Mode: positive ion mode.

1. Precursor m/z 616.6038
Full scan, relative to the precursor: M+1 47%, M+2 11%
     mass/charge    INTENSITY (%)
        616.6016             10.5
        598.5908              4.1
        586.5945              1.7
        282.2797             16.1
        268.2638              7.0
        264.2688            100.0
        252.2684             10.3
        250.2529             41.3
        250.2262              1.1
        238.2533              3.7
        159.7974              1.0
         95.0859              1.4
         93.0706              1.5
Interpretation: Level 3: Cer 41:2;O2 | C41H79NO3 | [M+H-H2O]+. Retention 746 s. Collision energy 25.
Annotated peaks: 616.6016: precursor; 282.2797: C18H36NO+

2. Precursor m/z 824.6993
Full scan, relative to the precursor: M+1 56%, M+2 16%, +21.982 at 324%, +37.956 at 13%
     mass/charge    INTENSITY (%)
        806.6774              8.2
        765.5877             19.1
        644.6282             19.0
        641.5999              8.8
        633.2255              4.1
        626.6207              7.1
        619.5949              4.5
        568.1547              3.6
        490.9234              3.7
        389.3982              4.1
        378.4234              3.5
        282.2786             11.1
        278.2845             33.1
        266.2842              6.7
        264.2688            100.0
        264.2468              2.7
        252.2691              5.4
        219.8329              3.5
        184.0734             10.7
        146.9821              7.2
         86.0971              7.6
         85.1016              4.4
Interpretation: Lipid: HexCer 43:2;O2 (C49H93NO8, [M+H]+). Retention 747 s. Collision energy 25.
Annotated peaks: 644.6282: C47H80+•; 252.2691: C17H34N+; 85.1016: C6H13+

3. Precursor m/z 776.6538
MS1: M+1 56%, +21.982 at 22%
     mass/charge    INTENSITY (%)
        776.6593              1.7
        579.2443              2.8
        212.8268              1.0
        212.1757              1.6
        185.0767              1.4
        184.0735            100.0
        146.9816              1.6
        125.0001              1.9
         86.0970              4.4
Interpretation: [M+H]+ of PC O-36:0, C44H90NO7P (rule-based lipid annotation). Retention 749 s. Collision energy 25.
Annotated peaks: 776.6593: precursor; 184.0735: C5H15NO4P+; 86.0970: C5H12N+

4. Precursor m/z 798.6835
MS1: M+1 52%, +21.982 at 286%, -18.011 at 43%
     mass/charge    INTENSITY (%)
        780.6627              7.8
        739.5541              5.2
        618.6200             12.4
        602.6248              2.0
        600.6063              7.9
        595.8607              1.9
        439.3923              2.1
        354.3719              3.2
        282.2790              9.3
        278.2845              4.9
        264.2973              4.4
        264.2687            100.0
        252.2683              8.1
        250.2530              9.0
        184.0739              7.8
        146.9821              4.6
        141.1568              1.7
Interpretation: HexCer 18:1;O2/23:0, C47H91NO8, [M+H]+; hexosylceramide by its class-specific fragments. Retention 750 s. Collision energy 25.
Annotated peaks: 618.6200: C41H80NO2+

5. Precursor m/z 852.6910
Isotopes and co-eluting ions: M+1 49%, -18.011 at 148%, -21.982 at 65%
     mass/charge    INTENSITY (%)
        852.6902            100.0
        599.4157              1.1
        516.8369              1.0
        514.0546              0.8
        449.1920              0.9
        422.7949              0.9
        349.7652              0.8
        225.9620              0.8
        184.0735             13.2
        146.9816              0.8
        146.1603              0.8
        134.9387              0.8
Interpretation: No confident match or formula. Retention 750 s. Collision energy 25.

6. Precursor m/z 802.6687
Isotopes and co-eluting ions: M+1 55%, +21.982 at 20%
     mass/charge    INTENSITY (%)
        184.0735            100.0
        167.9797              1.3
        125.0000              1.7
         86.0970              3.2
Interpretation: [M+H]+ of PC O-38:1, C46H92NO7P. Confidence 1.00. Retention 756 s. Collision energy 25.
Annotated peaks: 184.0735: C5H15NO4P+

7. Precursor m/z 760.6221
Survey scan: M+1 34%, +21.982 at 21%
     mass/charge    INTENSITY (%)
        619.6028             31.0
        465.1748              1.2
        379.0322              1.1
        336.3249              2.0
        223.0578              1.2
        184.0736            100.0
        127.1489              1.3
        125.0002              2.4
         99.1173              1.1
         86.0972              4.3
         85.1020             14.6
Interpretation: Ion formula C43H87NO7P+; adduct and structure open. Confidence 0.98. Retention 763 s. Collision energy 25.
Annotated peaks: 184.0736: C5H15NO4P+; 86.0972: C5H12N+; 85.1020: C6H13+

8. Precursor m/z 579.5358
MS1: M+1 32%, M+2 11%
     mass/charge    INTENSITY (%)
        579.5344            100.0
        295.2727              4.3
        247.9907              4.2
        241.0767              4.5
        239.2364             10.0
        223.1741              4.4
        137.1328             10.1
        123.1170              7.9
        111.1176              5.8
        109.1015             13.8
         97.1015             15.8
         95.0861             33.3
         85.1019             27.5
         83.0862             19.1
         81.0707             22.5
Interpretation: Ion formula C37H71O4+; adduct and structure open. Class: Glycerolipids. Confidence 0.99. Retention 763 s. Collision energy 25.
Annotated peaks: 579.5344: precursor; 137.1328: C10H17+; 123.1170: C9H15+; 111.1176: C8H15+; 109.1015: C8H13+; 97.1015: C7H13+; 95.0861: C7H11+; 85.1019: C6H13+; 83.0862: C6H11+; 81.0707: C6H9+

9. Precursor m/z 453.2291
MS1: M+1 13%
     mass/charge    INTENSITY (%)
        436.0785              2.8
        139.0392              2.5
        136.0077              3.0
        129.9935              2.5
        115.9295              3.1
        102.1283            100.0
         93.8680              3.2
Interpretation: Not annotated. Retention 764 s. Collision energy 25.

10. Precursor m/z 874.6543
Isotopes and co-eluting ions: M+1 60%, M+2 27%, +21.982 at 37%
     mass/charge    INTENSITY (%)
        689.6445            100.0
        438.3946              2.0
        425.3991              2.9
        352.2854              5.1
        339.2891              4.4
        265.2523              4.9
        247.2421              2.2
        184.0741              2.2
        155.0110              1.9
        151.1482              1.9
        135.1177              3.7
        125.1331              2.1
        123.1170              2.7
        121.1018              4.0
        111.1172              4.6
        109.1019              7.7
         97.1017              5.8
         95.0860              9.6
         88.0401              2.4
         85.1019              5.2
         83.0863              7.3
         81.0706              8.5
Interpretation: phosphatidylserine; PS 42:1; C48H92NO10P; [M+H]+. Only the total of carbons and double bonds is known. Retention 766 s. Collision energy 25.
Annotated peaks: 352.2854: C21H38NO3+; 111.1172: C8H15+; 109.1019: C8H13+; 97.1017: C7H13+; 95.0860: C7H11+; 85.1019: C6H13+; 83.0863: C6H11+; 81.0706: C6H9+

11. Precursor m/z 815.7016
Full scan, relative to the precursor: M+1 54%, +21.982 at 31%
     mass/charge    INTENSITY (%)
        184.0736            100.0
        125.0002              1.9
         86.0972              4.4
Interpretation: [M+H]+ of SM 42:1;O2, C47H95N2O6P. Confidence 0.92. Retention 771 s. Collision energy 25.
Annotated peaks: 184.0736: C5H15NO4P+; 86.0972: C5H12N+

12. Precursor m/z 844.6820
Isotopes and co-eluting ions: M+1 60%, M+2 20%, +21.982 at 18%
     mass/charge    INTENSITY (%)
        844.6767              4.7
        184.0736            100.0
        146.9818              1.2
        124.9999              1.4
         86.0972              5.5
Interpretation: Ion C48H95NO8P+, likely [M+H]+ of C48H94NO8P; structure open. Confidence 1.00. Retention 771 s. Collision energy 25.
Annotated peaks: 844.6767: precursor; 184.0736: C5H15NO4P+; 86.0972: C5H12N+

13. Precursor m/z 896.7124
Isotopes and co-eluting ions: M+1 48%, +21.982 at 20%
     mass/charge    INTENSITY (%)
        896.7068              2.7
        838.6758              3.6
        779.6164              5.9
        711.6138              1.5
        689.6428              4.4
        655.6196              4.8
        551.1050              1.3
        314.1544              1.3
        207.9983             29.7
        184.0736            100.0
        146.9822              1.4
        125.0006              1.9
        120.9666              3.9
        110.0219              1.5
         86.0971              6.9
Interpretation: [M+H]+ of PC 44:3, C52H98NO8P (rule-based lipid annotation). Retention 771 s. Collision energy 25.
Annotated peaks: 896.7068: precursor; 779.6164: C50H84O4P+; 655.6196: C41H84O3P+; 184.0736: C5H15NO4P+; 86.0971: C5H12N+

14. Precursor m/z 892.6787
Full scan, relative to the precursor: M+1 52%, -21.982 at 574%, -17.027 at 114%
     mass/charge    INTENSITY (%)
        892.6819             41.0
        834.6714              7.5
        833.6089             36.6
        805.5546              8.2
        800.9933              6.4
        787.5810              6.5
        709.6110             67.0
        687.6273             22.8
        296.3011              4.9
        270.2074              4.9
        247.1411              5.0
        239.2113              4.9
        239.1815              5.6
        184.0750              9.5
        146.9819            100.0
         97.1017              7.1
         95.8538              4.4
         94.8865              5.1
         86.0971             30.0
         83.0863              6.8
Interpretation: Ion C50H96NNaO8P+, likely [M+Na]+ of C50H96NO8P; structure open. Confidence 0.95. Retention 772 s. Collision energy 25.
Annotated peaks: 892.6819: precursor; 833.6089: C47H87NaO8P+ (loss of C3H9N); 687.6273: C43H84NaO4+; 270.2074: C15H28NO3+; 239.1815: C18H23+; 146.9819: C2H5NaO4P+; 97.1017: C7H13+; 86.0971: C5H12N+; 83.0863: C6H11+

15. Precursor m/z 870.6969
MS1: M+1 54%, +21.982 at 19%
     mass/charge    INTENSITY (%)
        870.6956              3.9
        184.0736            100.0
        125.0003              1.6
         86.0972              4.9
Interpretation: Ion C50H97NO8P+, likely [M+H]+ of C50H96NO8P; structure open. Confidence 0.98. Retention 773 s. Collision energy 25.
Annotated peaks: 870.6956: precursor; 184.0736: C5H15NO4P+; 86.0972: C5H12N+

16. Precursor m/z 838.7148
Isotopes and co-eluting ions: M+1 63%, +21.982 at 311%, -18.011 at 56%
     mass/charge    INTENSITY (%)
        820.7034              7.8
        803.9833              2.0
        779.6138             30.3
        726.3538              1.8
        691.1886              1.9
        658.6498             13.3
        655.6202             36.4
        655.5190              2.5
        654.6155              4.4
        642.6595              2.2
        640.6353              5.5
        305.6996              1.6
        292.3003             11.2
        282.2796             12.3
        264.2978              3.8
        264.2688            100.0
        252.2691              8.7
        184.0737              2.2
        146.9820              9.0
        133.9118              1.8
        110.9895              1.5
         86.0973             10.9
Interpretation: Head-group and chain ions give hexosylceramide: HexCer 18:1;O2/26:1, C50H95NO8, [M+H]+. Retention 776 s. Collision energy 25.
Annotated peaks: 292.3003: C20H38N+; 282.2796: C18H36NO+; 252.2691: C17H34N+

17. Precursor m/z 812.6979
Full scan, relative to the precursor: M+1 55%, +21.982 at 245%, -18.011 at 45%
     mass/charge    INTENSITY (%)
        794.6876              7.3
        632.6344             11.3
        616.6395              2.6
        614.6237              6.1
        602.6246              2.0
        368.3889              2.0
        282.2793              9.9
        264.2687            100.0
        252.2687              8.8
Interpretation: HexCer 18:1;O2/24:0, C48H93NO8, [M+H]+; hexosylceramide by its class-specific fragments. Double-bond positions are not determined. Retention 779 s. Collision energy 25.

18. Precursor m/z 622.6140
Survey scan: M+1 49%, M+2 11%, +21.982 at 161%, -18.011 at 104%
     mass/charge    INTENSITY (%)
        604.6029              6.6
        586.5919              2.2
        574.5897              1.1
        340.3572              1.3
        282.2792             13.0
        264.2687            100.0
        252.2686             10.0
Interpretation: Head-group and chain ions give ceramide: Cer 18:1;O2/22:0, C40H79NO3, [M+H]+. Retention 779 s. Collision energy 25.

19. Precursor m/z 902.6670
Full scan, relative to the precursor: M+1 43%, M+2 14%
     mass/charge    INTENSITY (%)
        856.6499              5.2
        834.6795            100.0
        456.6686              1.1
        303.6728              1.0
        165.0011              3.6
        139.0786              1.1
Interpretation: No confident match or formula. Retention 781 s. Collision energy 25.

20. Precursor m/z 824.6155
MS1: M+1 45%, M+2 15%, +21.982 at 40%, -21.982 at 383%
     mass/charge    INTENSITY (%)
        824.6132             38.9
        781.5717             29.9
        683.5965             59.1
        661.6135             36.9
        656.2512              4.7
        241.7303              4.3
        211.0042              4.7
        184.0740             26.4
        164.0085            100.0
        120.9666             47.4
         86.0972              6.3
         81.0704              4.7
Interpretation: Ion formula C45H88NNaO8P+; adduct and structure open. Confidence 0.97. Retention 786 s. Collision energy 25.
Annotated peaks: 824.6132: precursor; 683.5965: C43H80NaO4+; 661.6135: C41H82NaO4+; 164.0085: C2H8NNaO4P+; 86.0972: C5H12N+; 81.0704: C6H9+

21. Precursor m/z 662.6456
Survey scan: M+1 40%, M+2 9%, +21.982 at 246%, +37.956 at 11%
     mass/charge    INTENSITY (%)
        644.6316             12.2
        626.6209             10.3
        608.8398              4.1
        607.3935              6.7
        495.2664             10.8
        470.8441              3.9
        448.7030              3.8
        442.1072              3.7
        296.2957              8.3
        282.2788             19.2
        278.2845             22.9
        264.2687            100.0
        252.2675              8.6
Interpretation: Lipid: Cer 18:1;O2/25:1 (C43H83NO3, [M+H]+). Double-bond positions are not determined. Retention 807 s. Collision energy 25.
Annotated peaks: 296.2957: C19H38NO+

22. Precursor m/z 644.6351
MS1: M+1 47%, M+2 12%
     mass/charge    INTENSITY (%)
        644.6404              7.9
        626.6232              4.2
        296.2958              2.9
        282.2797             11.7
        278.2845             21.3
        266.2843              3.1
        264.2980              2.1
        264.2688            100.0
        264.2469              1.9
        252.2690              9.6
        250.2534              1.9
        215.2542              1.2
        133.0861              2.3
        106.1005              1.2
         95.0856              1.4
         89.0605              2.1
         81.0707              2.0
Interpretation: [M+H-H2O]+ of Cer 18:1;O2/25:1, C43H83NO3 (rule-based lipid annotation). Retention 807 s. Collision energy 25.
Annotated peaks: 644.6404: precursor; 282.2797: C18H36NO+; 252.2690: C17H34N+

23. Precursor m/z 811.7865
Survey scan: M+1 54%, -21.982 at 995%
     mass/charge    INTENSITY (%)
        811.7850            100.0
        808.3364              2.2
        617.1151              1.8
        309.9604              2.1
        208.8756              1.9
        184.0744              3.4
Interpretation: Unknown. Retention 807 s. Collision energy 25.

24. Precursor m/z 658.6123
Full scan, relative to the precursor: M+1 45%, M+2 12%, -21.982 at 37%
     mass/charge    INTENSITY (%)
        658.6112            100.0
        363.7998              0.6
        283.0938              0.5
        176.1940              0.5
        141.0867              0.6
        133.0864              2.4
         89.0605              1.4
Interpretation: [M+Na]+ of Cer 41:1;O2, C41H81NO3. This ion alone may not settle the call. Confidence 0.93. Retention 810 s. Collision energy 25.

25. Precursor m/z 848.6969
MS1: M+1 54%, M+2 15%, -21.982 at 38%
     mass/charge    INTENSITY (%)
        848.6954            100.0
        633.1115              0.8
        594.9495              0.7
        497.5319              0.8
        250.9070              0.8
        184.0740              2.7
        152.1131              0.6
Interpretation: No annotation. Retention 810 s. Collision energy 25.

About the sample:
Source: Homo sapiens
Instrument: Thermo Q Exactive Orbitrap
Genotype: STBD1 knockdown (shSTBD1)
Extract: methanol-chloroform lipid extraction
Strain: RCC4
Method: positive ion mode
Medium: DMEM with 10% fetal bovine serum
Material: renal cancer cells
Data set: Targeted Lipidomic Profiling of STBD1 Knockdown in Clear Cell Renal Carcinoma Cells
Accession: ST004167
